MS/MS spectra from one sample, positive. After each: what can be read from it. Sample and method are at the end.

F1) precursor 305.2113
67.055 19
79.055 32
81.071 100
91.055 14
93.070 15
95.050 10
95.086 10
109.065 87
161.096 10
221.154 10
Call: The ion is C19H29O3+. Estimated probability 1.00. CE 27.5.
Fragment ions: 221.154 C14H21O2+ loss of C5H8O; 161.096 C11H13O+; 109.065 C7H9O+; 95.086 C7H11+; 95.050 C6H7O+; 93.070 C7H9+; 91.055 C7H7+; 81.071 C6H9+; 79.055 C6H7+; 67.055 C5H7+

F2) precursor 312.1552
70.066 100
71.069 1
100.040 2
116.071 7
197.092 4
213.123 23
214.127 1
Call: Ion C14H22N3O5+, likely [M+H]+ of C14H21N3O5; structure open. Class: Polypeptides. Estimated probability 1.00. CE 27.5.
Fragment ions: 213.123 C10H17N2O3+ loss of C4H5NO2; 197.092 C9H13N2O3+; 116.071 C5H10NO2+; 70.066 C4H8N+
Structure candidates for C14H21N3O5 [M+H]+, most likely first: CC(=O)NCC(=O)N1CCCC1C(=O)N1CCCC1C(=O)O (in silico) (0.20); other (0.80)

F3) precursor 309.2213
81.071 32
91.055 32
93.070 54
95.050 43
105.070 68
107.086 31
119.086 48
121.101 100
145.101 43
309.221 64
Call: The ion is C22H29O+. Estimated probability 0.97. CE 27.5.
Fragment ions: 309.221 C22H29O+ (precursor); 145.101 C11H13+; 121.101 C9H13+; 119.086 C9H11+; 107.086 C8H11+; 105.070 C8H9+; 95.050 C6H7O+; 93.070 C7H9+; 91.055 C7H7+; 81.071 C6H9+

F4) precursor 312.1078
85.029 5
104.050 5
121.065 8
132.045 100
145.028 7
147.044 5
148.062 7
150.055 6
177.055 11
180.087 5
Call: Ion C14H18NO7+, likely [M+H]+ of C14H17NO7; structure open. Estimated probability 0.93. CE 27.5.
Fragment ions: 180.087 C6H14NO5+; 177.055 C10H9O3+; 150.055 C8H8NO2+; 147.044 C9H7O2+; 145.028 C9H5O2+; 132.045 C8H6NO+; 121.065 C8H9O+; 104.050 C7H6N+; 85.029 C4H5O2+
Structure candidates for C14H17NO7 [M+H]+, most likely first: OCC1OC(OC2C(O)=Nc3ccccc32)C(O)C(O)C1O (0.36); Dhurrin, N#CC(OC1OC(CO)C(O)C(O)C1O)c1ccc(O)cc1 (0.06); N#CC(OC1OC(CO)C(O)C(O)C1O)c1cccc(O)c1 (0.06); OCC1OC(On2cc(O)c3ccccc32)C(O)C(O)C1O (0.05); other (0.47)

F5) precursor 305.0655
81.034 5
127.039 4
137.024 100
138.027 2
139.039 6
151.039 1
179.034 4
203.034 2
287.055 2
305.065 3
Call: Ion C15H13O7+, likely [M+H]+ of C15H12O7; structure open. Estimated probability 0.99. CE 27.5.
Fragment ions: 305.065 C15H13O7+ (precursor); 179.034 C9H7O4+; 139.039 C7H7O3+; 137.024 C7H5O3+; 81.034 C5H5O+
Structure candidates for C15H12O7 [M+H]+, most likely first: O=C1C(O)=C(c2ccc(O)c(O)c2)OC2CC(O)=CC(O)=C12 (0.12); O=C1c2ccc(O)cc2OC(c2c(O)cc(O)cc2O)C1O (in silico) (0.06); Dihydrorobinetin, O=C1c2ccc(O)cc2OC(c2cc(O)c(O)c(O)c2)C1O (0.03); other (0.79)

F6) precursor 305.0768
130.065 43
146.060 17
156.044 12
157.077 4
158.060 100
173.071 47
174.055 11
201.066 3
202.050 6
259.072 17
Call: Ion C14H13N2O6+, likely [M+H]+ of C14H12N2O6; structure open. Estimated probability 0.88. CE 27.5.
Fragment ions: 259.072 C13H11N2O4+ loss of CH2O2; 202.050 C11H8NO3+; 174.055 C10H8NO2+; 173.071 C10H9N2O+; 158.060 C10H8NO+; 156.044 C10H6NO+; 146.060 C9H8NO+; 130.065 C9H8N+

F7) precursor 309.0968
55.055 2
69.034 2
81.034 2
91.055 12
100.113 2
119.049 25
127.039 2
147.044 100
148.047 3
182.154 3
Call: The ion is C15H17O7+. Class: Cinnamic acids and derivatives. Estimated probability 1.00. CE 27.5.
Fragment ions: 147.044 C9H7O2+; 119.049 C8H7O+; 91.055 C7H7+

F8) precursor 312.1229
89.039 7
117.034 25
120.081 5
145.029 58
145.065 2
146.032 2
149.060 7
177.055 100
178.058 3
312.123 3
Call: The ion is C18H18NO4+. Estimated probability 1.00. CE 27.5.
Fragment ions: 312.123 C18H18NO4+ (precursor); 177.055 C10H9O3+; 149.060 C9H9O2+; 145.029 C9H5O2+; 120.081 C8H10N+; 117.034 C8H5O+; 89.039 C7H5+

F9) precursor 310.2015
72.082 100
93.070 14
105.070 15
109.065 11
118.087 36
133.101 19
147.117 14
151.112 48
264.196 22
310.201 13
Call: Ion C17H28NO4+, likely [M+H]+ of C17H27NO4; structure open. Class: Carboxylic acids and derivatives. Estimated probability 0.99. CE 27.5.
Fragment ions: 310.201 C17H28NO4+ (precursor); 264.196 C16H26NO2+ loss of CH2O2; 151.112 C10H15O+; 147.117 C11H15+; 133.101 C10H13+; 118.087 C5H12NO2+; 109.065 C7H9O+; 105.070 C8H9+; 93.070 C7H9+; 72.082 C4H10N+
Structure candidates for C17H27NO4 [M+H]+, most likely first: CCC=CCC1C(=O)CCC1CC(=O)NC(C(=O)O)C(C)C (in silico) (0.14); other (0.86)

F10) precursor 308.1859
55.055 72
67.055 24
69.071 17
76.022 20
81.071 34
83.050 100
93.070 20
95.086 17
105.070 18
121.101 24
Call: Ion C17H26NO4+, likely [M+NH4]+ of C17H22O4; structure open. Estimated probability 0.98. CE 27.5.
Fragment ions: 121.101 C9H13+; 105.070 C8H9+; 95.086 C7H11+; 93.070 C7H9+; 83.050 C5H7O+; 81.071 C6H9+; 69.071 C5H9+; 67.055 C5H7+; 55.055 C4H7+

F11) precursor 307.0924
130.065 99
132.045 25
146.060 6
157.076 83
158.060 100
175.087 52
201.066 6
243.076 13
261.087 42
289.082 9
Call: Ion C14H15N2O6+, likely [M+H]+ of C14H14N2O6; structure open. Estimated probability 0.98. CE 27.5.
Fragment ions: 289.082 C14H13N2O5+ loss of H2O; 261.087 C13H13N2O4+ loss of CH2O2; 243.076 C13H11N2O3+ loss of CH2O2 + H2O; 201.066 C11H9N2O2+; 175.087 C10H11N2O+; 158.060 C10H8NO+; 157.076 C10H9N2+; 146.060 C9H8NO+; 132.045 C8H6NO+; 130.065 C9H8N+

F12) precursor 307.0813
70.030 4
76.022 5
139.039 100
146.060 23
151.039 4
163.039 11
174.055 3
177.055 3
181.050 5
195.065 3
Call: Tentative: Epigallocatechin (C15H14O7, [M+H]+), Oc1cc(O)c2c(c1)OC(c1cc(O)c(O)c(O)c1)C(O)C2, or a close isomer. Class: Flavonoids. CE 27.5.
Fragment ions: 195.065 C10H11O4+; 181.050 C9H9O4+; 177.055 C10H9O3+; 163.039 C9H7O3+; 151.039 C8H7O3+; 139.039 C7H7O3+

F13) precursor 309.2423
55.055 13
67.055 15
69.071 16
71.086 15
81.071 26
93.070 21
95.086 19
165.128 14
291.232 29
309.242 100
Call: The ion is C19H33O3+. Estimated probability 1.00. CE 27.5.
Fragment ions: 309.242 C19H33O3+ (precursor); 291.232 C19H31O2+ loss of H2O; 165.128 C11H17O+; 95.086 C7H11+; 93.070 C7H9+; 81.071 C6H9+; 71.086 C5H11+; 69.071 C5H9+; 67.055 C5H7+; 55.055 C4H7+

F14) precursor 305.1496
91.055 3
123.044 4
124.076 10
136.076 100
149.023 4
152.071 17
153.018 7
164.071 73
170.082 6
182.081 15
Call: The ion is C16H21N2O4+. Class: Pyridines and derivatives. Estimated probability 1.00. CE 27.5.
Fragment ions: 182.081 C9H12NO3+; 170.082 C8H12NO3+; 164.071 C9H10NO2+; 153.018 C7H5O4+; 152.071 C8H10NO2+; 149.023 C8H5O3+; 136.076 C8H10NO+; 124.076 C7H10NO+; 123.044 C7H7O2+

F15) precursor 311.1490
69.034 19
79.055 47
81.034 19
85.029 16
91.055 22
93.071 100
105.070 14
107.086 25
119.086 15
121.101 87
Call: The ion is C16H23O6+. Estimated probability 0.99. CE 27.5.
Fragment ions: 121.101 C9H13+; 119.086 C9H11+; 107.086 C8H11+; 105.070 C8H9+; 93.071 C7H9+; 91.055 C7H7+; 85.029 C4H5O2+; 81.034 C5H5O+; 79.055 C6H7+; 69.034 C4H5O+

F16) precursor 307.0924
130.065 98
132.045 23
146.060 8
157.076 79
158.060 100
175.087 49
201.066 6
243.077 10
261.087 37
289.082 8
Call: Ion C14H15N2O6+, likely [M+H]+ of C14H14N2O6; structure open. Estimated probability 0.98. CE 27.5.
Fragment ions: 289.082 C14H13N2O5+ loss of H2O; 261.087 C13H13N2O4+ loss of CH2O2; 243.077 C13H11N2O3+ loss of CH2O2 + H2O; 201.066 C11H9N2O2+; 175.087 C10H11N2O+; 158.060 C10H8NO+; 157.076 C10H9N2+; 146.060 C9H8NO+; 132.045 C8H6NO+; 130.065 C9H8N+

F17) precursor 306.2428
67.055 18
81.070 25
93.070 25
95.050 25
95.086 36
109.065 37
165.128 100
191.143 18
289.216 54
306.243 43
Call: Best ion formula, uncertain: C19H32NO2+. Estimated probability 0.90. CE 27.5.
Fragment ions: 306.243 C19H32NO2+ (precursor); 289.216 C19H29O2+ loss of NH3; 191.143 C13H19O+; 165.128 C11H17O+; 109.065 C7H9O+; 95.086 C7H11+; 95.050 C6H7O+; 93.070 C7H9+; 81.070 C6H9+; 67.055 C5H7+

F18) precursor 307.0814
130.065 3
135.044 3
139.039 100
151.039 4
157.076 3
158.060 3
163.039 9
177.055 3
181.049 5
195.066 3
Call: Level 2: Epigallocatechin | C15H14O7 | [M+H]+ | c1(O)cc(C2Oc3cc(O)cc(O)c3CC2O)cc(O)c1O. Belongs to Phenylpropanoids and polyketides / Flavonoids. CE 27.5.
Fragment ions: 195.066 C10H11O4+; 181.049 C9H9O4+ from *C1Oc2cc(O)cc(O)c2CC1O; 177.055 C10H9O3+; 163.039 C9H7O3+; 151.039 C8H7O3+; 139.039 C7H7O3+; 135.044 C8H7O2+

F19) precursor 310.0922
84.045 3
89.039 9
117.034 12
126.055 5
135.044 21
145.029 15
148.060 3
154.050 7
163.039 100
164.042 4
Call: The ion is C14H16NO7+. Estimated probability 1.00. CE 27.5.
Fragment ions: 163.039 C9H7O3+; 154.050 C7H8NO3+; 145.029 C9H5O2+; 135.044 C8H7O2+; 126.055 C6H8NO2+; 117.034 C8H5O+; 89.039 C7H5+

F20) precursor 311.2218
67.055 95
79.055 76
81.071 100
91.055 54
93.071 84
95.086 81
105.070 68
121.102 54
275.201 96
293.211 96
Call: The ion is C18H31O4+. Class: Fatty Acyls. Estimated probability 1.00. CE 27.5.
Fragment ions: 293.211 C18H29O3+ loss of H2O; 275.201 C18H27O2+ loss of 2 H2O; 121.102 C9H13+; 105.070 C8H9+; 95.086 C7H11+; 93.071 C7H9+; 91.055 C7H7+; 81.071 C6H9+; 79.055 C6H7+; 67.055 C5H7+

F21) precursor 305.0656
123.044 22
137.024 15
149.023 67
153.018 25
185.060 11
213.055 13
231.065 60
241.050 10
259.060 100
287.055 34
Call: C15H12O7, seen as [M+H]+. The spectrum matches Taxifolin, O=C1c2c(O)cc(O)cc2OC(c2ccc(O)c(O)c2)C1O (MSI level 2). Ambiguous: 2-(3,4-dihydroxyphenyl)-3,5,7-trihydroxy-2,3-dihydrochromen-4-one (O=C1C(O)c2c(O)cc(O)cc2OC1c1ccc(O)c(O)c1) fits too. Compound class: Phenylpropanoids and polyketides / Flavonoids. CE 27.5.
Fragment ions: 287.055 C15H11O6+ loss of H2O; 259.060 C14H11O5+ loss of CH2O2; 241.050 C14H9O4+ loss of CH2O2 + H2O; 231.065 C13H11O4+ loss of C2H2O3; 213.055 C13H9O3+ loss of C2H4O4; 185.060 C12H9O2+; 153.018 C7H5O4+; 149.023 C8H5O3+; 137.024 C7H5O3+; 123.044 C7H7O2+

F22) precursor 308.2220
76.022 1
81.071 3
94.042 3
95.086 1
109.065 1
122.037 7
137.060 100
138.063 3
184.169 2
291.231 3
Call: The ion is C18H30NO3+. Class: Phenols. Estimated probability 1.00. CE 27.5.
Fragment ions: 137.060 C8H9O2+

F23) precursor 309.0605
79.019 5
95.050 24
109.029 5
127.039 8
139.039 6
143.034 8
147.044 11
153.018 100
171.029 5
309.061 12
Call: Ion C14H13O8+, likely [M+H]+ of C14H12O8; structure open. Class: Benzene and substituted derivatives. Estimated probability 0.74. CE 27.5.
Fragment ions: 309.061 C14H13O8+ (precursor); 171.029 C7H7O5+; 153.018 C7H5O4+; 147.044 C9H7O2+; 143.034 C6H7O4+; 139.039 C7H7O3+; 127.039 C6H7O3+; 109.029 C6H5O2+; 95.050 C6H7O+; 79.019 C5H3O+

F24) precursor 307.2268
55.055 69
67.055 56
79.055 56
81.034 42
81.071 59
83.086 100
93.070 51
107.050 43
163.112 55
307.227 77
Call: The ion is C19H31O3+. Estimated probability 1.00. CE 27.5.
Fragment ions: 307.227 C19H31O3+ (precursor); 163.112 C11H15O+; 107.050 C7H7O+; 93.070 C7H9+; 83.086 C6H11+; 81.071 C6H9+; 81.034 C5H5O+; 79.055 C6H7+; 67.055 C5H7+; 55.055 C4H7+

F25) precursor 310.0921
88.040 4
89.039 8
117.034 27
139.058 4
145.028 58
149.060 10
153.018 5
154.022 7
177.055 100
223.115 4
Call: The ion is C14H16NO7+. Estimated probability 0.99. CE 27.5.
Fragment ions: 177.055 C10H9O3+; 153.018 C7H5O4+; 149.060 C9H9O2+; 145.028 C9H5O2+; 117.034 C8H5O+; 89.039 C7H5+; 88.040 C3H6NO2+

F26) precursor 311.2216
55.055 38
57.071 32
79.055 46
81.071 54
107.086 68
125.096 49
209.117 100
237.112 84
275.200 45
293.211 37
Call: The ion is C18H31O4+. Estimated probability 0.99. CE 27.5.
Fragment ions: 293.211 C18H29O3+ loss of H2O; 275.200 C18H27O2+ loss of 2 H2O; 209.117 C12H17O3+; 125.096 C8H13O+; 107.086 C8H11+; 81.071 C6H9+; 79.055 C6H7+; 57.071 C4H9+; 55.055 C4H7+

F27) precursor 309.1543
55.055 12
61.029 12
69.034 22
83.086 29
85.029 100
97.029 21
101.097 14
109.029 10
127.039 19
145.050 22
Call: Ion C13H25O8+, likely [M+H]+ of C13H24O8; structure open. Class: Fatty Acyls. Estimated probability 0.98. CE 27.5.
Fragment ions: 145.050 C6H9O4+; 127.039 C6H7O3+; 109.029 C6H5O2+; 101.097 C6H13O+; 97.029 C5H5O2+; 85.029 C4H5O2+; 83.086 C6H11+; 69.034 C4H5O+; 61.029 C2H5O2+; 55.055 C4H7+

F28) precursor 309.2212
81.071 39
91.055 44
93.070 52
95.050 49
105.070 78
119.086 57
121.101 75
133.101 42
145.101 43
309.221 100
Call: The ion is C22H29O+. Estimated probability 0.97. CE 27.5.
Fragment ions: 309.221 C22H29O+ (precursor); 145.101 C11H13+; 133.101 C10H13+; 121.101 C9H13+; 119.086 C9H11+; 105.070 C8H9+; 95.050 C6H7O+; 93.070 C7H9+; 91.055 C7H7+; 81.071 C6H9+

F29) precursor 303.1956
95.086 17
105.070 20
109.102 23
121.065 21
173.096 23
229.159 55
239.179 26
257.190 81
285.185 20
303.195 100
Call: The ion is C19H27O3+. Estimated probability 1.00. CE 27.5.
Fragment ions: 303.195 C19H27O3+ (precursor); 285.185 C19H25O2+ loss of H2O; 257.190 C18H25O+ loss of CH2O2; 239.179 C18H23+ loss of CH2O2 + H2O; 229.159 C16H21O+ loss of C3H6O2; 173.096 C12H13O+; 121.065 C8H9O+; 109.102 C8H13+; 105.070 C8H9+; 95.086 C7H11+

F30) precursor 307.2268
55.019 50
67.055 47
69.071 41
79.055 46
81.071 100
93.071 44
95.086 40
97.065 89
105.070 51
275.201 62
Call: The ion is C19H31O3+. Estimated probability 1.00. CE 27.5.
Fragment ions: 275.201 C18H27O2+ loss of CH4O; 105.070 C8H9+; 97.065 C6H9O+; 95.086 C7H11+; 93.071 C7H9+; 81.071 C6H9+; 79.055 C6H7+; 69.071 C5H9+; 67.055 C5H7+; 55.019 C3H3O+
Structure candidates for C19H30O3 [M+H]+, most likely first: CCC=CCC1C(=O)C=CC1CCCCCCCC(=O)OC (0.10); other (0.90)

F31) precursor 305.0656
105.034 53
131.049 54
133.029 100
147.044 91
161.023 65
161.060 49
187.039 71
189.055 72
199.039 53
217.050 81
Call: The ion is C15H13O7+. Estimated probability 0.99. CE 27.5.
Fragment ions: 217.050 C12H9O4+ loss of C3H4O3; 199.039 C12H7O3+; 189.055 C11H9O3+; 187.039 C11H7O3+; 161.060 C10H9O2+; 161.023 C9H5O3+; 147.044 C9H7O2+; 133.029 C8H5O2+; 131.049 C9H7O+; 105.034 C7H5O+

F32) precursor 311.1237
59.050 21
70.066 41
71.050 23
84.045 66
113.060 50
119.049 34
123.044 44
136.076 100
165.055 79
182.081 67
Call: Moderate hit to Glutamyltyrosine, NC(CCC(O)=NC(Cc1ccc(O)cc1)C(=O)O)C(=O)O; C14H18N2O6 as [M+H]+. The formula is firmer than the structure. Belongs to Organic acids and derivatives > Carboxylic acids and derivatives. CE 27.5.
Fragment ions: 182.081 C9H12NO3+; 165.055 C9H9O3+; 136.076 C8H10NO+; 123.044 C7H7O2+; 119.049 C8H7O+; 84.045 C4H6NO+

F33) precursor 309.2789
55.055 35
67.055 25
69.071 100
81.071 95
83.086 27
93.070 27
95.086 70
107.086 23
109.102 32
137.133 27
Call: The ion is C20H37O2+. Class: Fatty Acyls. Estimated probability 1.00. CE 27.5.
Fragment ions: 137.133 C10H17+; 109.102 C8H13+; 107.086 C8H11+; 95.086 C7H11+; 93.070 C7H9+; 83.086 C6H11+; 81.071 C6H9+; 69.071 C5H9+; 67.055 C5H7+; 55.055 C4H7+

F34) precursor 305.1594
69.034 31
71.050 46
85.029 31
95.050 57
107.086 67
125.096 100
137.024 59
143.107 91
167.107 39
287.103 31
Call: The ion is C14H25O7+. Estimated probability 1.00. CE 27.5.
Fragment ions: 167.107 C10H15O2+; 143.107 C8H15O2+; 137.024 C7H5O3+; 125.096 C8H13O+; 107.086 C8H11+; 95.050 C6H7O+; 85.029 C4H5O2+; 71.050 C4H7O+; 69.034 C4H5O+

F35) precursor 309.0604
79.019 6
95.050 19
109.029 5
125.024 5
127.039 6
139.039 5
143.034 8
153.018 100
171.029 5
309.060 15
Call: Ion C14H13O8+, likely [M+H]+ of C14H12O8; structure open. Class: Benzene and substituted derivatives. Estimated probability 0.74. CE 27.5.
Fragment ions: 309.060 C14H13O8+ (precursor); 171.029 C7H7O5+; 153.018 C7H5O4+; 143.034 C6H7O4+; 139.039 C7H7O3+; 127.039 C6H7O3+; 125.024 C6H5O3+; 109.029 C6H5O2+; 95.050 C6H7O+; 79.019 C5H3O+

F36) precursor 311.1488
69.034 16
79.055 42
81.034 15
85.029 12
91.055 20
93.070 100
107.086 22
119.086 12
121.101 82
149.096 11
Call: The ion is C16H23O6+. Estimated probability 0.99. CE 27.5.
Fragment ions: 149.096 C10H13O+; 121.101 C9H13+; 119.086 C9H11+; 107.086 C8H11+; 93.070 C7H9+; 91.055 C7H7+; 85.029 C4H5O2+; 81.034 C5H5O+; 79.055 C6H7+; 69.034 C4H5O+

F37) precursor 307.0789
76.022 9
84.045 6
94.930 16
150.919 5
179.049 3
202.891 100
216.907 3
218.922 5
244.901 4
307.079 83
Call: No confident match or formula. CE 27.5.

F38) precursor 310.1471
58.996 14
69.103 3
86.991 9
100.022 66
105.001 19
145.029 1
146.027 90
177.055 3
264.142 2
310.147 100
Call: Level 4: C16H23NO3S | [M+H]+. CE 27.5.
Fragment ions: 310.147 C16H24NO3S+ (precursor); 146.027 C5H8NO2S+; 105.001 C3H5O2S+; 100.022 C4H6NS+; 86.991 C3H3OS+; 58.996 C2H3S+

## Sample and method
Source given for the study: Persicaria chinensis
Mass spectrometer: Q Exactive
Project: Reference metabolome of Persicaria chinensis, several tissues, redundant spectra removed
